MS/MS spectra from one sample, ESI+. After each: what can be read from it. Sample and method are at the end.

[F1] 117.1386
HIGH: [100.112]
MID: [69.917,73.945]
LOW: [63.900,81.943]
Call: Ion C6H17N2+, likely [M+H]+ of C6H16N2; structure open. Class: Organonitrogen compounds. Confidence 0.99. tR 4704 s.
Possible structures for C6H16N2 [M+H]+ (probability): 1,6-Hexanediamine, NCCCCCCN: 32%; 2-propan-2-ylpropane-1,3-diamine, CC(C)C(CN)CN: 6%; N',N'-diethylethane-1,2-diamine, CCN(CC)CCN: 5%; other: 57%

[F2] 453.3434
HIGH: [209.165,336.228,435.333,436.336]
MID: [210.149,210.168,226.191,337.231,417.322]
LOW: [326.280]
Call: Ion formula C24H45N4O4+; adduct and structure open. Class: Lactams. Confidence 1.00. tR 4640 s.

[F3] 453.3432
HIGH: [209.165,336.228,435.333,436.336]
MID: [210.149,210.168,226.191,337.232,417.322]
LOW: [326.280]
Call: Peaks explained: 435.333 C24H43N4O3+, 336.228 C18H30N3O3+, 226.191 C12H24N3O+, 209.165 C12H21N2O+. Ion formula C24H45N4O4+; adduct and structure open. Class: Lactams. Confidence 1.00. tR 4701 s.

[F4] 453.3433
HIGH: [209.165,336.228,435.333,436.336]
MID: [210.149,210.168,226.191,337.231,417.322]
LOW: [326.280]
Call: Fragments: 435.333 C24H43N4O3+, 336.228 C18H30N3O3+, 209.165 C12H21N2O+. Ion formula C24H45N4O4+; adduct and structure open. Class: Lactams. Confidence 1.00. tR 4762 s.

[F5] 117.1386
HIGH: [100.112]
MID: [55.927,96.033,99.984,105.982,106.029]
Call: Ion C6H17N2+, likely [M+H]+ of C6H16N2; structure open. Class: Organonitrogen compounds. Confidence 0.99. tR 4582 s.
Possible structures for C6H16N2 [M+H]+ (probability): 1,6-Hexanediamine, NCCCCCCN: 47%; 2-ethylbutane-1,3-diamine, CCC(CN)C(C)N: 5%; N',N'-diethylethane-1,2-diamine, CCN(CC)CCN: 4%; other: 44%

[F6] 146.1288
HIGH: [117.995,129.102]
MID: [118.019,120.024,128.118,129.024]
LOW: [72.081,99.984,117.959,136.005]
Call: Peaks explained: 129.102 C6H13N2O+, 128.118 C6H14N3+. Ion C6H16N3O+, likely [M+H]+ of C6H15N3O; structure open. Confidence 0.92. tR 4611 s.
Possible structures for C6H15N3O [M+H]+ (probability): 2-amino-N-(4-aminobutyl)acetamide, NCCCCNC(=O)CN: 15%; 3-amino-N-(3-aminopropyl)propanamide, NCCCNC(=O)CCN: 3%; other: 82%

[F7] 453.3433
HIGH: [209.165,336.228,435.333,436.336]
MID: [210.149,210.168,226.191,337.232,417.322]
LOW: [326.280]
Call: Peaks explained: 435.333 C24H43N4O3+, 209.165 C12H21N2O+. Ion formula C24H45N4O4+; adduct and structure open. Class: Lactams. Confidence 1.00. tR 4578 s.

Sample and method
Source given for the study: environmental samples
Acquired on: LTQ Orbitrap Velos Pro
Study design: Stream water from hydraulic-fracturing-impacted and unimpacted streams was amended with the biocide DBNPA and incubated in microcosms. The study looks for DBNPA degradation products and brominated by-products over time in biotic and abiotic microcosms.
Material: stream water
Time: day 7
Microcosm type: biotic
Health: hydraulic fracturing unimpacted
Setting: East Elk stream
Treatment: DBNPA biocide
Study: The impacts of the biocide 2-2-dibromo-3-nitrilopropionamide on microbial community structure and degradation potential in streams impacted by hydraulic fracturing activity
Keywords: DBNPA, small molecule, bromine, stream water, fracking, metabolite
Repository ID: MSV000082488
